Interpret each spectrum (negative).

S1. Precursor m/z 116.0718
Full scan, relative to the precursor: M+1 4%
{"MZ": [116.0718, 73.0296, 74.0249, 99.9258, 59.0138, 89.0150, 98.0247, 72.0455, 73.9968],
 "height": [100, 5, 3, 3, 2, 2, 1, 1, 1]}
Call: The ion is C5H10NO2-. Retention time: 0.0 min. Energy setting: 40.
Peak assignments: m/z 59.0138 C2H3O2- (C3H7N lost); m/z 72.0455 C3H6NO- (C2H4O lost); m/z 73.0296 C3H5O2- (C2H5N lost); m/z 74.0249 C2H4NO2- (C3H6 lost); m/z 116.0718 C5H10NO2- precursor

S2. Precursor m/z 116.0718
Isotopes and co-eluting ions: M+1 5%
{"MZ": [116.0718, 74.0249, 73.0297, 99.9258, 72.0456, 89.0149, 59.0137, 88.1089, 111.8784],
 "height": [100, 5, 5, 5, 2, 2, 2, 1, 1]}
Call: The ion is C5H10NO2-. Retention time: 0.2 min. Energy setting: 40.
Peak assignments: m/z 59.0137 C2H3O2- (C3H7N lost); m/z 72.0456 C3H6NO- (C2H4O lost); m/z 73.0297 C3H5O2- (C2H5N lost); m/z 74.0249 C2H4NO2- (C3H6 lost); m/z 116.0718 C5H10NO2- precursor

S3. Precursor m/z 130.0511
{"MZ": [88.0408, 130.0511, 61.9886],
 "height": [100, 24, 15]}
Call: The ion is C5H8NO3-. Likely class: Carboxylic acids and derivatives. Retention time: 0.8 min. Energy setting: 40.
Peak assignments: m/z 88.0408 C3H6NO2- (C2H2O lost); m/z 130.0511 C5H8NO3- precursor

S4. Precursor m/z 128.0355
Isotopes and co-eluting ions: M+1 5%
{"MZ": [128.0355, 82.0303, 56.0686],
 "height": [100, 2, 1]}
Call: The ion is C5H6NO3-. Retention time: 1.3 min. Energy setting: 40.
Peak assignments: m/z 82.0303 C4H4NO- (CH2O2 lost); m/z 128.0355 C5H6NO3- precursor

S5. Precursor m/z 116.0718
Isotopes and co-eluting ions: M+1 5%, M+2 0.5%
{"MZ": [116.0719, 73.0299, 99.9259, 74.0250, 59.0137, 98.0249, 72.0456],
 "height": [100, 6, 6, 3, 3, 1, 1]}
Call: The ion is C5H10NO2-. Retention time: 1.4 min. Energy setting: 40.
Peak assignments: m/z 59.0137 C2H3O2- (C3H7N lost); m/z 72.0456 C3H6NO- (C2H4O lost); m/z 73.0299 C3H5O2- (C2H5N lost); m/z 74.0250 C2H4NO2- (C3H6 lost); m/z 116.0719 C5H10NO2- precursor

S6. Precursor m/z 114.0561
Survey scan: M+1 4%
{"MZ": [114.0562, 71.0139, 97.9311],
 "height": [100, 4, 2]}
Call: C5H8NO2-; most likely C5H9NO2 as [M-H]-. No structure assigned. Retention time: 1.5 min. Energy setting: 40.
Peak assignments: m/z 71.0139 C3H3O2- (C2H5N lost); m/z 114.0562 C5H8NO2- precursor
Possible structures for C5H9NO2 [M-H]- (probability): 1-methylazetidine-2-carboxylic acid, CN1CCC1C(=O)O, p=0.14; 2-(ethenylamino)propanoic acid, C=CNC(C)C(=O)O, p=0.06; 3-aminocyclobutane-1-carboxylic acid, NC1CC(C(=O)O)C1, p=0.05; 2-aminocyclobutane-1-carboxylic acid, NC1CCC1C(=O)O, p=0.05; 4-methylazetidine-2-carboxylic acid, CC1CC(C(=O)O)N1, p=0.05; none of these, p=0.65

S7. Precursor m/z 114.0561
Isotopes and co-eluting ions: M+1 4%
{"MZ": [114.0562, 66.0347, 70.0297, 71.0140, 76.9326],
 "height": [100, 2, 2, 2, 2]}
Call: The ion is C5H8NO2-. Retention time: 1.9 min. Energy setting: 40.
Peak assignments: m/z 66.0347 C4H4N- (CH4O2 lost); m/z 70.0297 C3H4NO- (C2H4O lost); m/z 71.0140 C3H3O2- (C2H5N lost); m/z 114.0562 C5H8NO2- precursor

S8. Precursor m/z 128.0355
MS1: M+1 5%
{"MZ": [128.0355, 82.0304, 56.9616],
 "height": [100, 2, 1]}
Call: The ion is C5H6NO3-. Retention time: 2.0 min. Energy setting: 40.
Peak assignments: m/z 82.0304 C4H4NO- (CH2O2 lost); m/z 128.0355 C5H6NO3- precursor

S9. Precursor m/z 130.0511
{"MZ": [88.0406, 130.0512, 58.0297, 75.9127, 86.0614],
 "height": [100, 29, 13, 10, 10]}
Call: The ion is C5H8NO3-. Retention time: 2.1 min. Energy setting: 40.
Peak assignments: m/z 58.0297 C2H4NO- (C3H4O2 lost); m/z 86.0614 C4H8NO- (CO2 lost); m/z 88.0406 C3H6NO2- (C2H2O lost); m/z 130.0512 C5H8NO3- precursor

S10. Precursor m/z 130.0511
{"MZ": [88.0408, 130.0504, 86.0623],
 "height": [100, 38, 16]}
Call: The ion is C5H8NO3-. Retention time: 2.3 min. Energy setting: 40.
Peak assignments: m/z 88.0408 C3H6NO2- (C2H2O lost); m/z 130.0504 C5H8NO3- precursor

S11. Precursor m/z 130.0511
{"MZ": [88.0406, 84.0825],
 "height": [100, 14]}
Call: The ion is C5H8NO3-. Retention time: 2.5 min. Energy setting: 40.
Peak assignments: m/z 88.0406 C3H6NO2- (C2H2O lost)

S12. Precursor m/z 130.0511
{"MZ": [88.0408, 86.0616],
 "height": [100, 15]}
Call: The ion is C5H8NO3-. Likely class: Carboxylic acids and derivatives. Retention time: 2.6 min. Energy setting: 40.
Peak assignments: m/z 86.0616 C4H8NO- (CO2 lost); m/z 88.0408 C3H6NO2- (C2H2O lost)

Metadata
Organism: Mus musculus
Instrument: Thermo Q Exactive Orbitrap
Run details: time: 2 hours after treatment; dose: 100 mg/kg; treatment: arginase inhibitor CB-1158; material: tumor interstitial fluid (pancreatic ductal adenocarcinoma); chromatography: HILIC; XBridge Amide (100 x 4.6mm,3.5um)
Study: HPLC-MS-MS analysis amino acid levels in PDAC IF samples upon arginase inhibition
Repository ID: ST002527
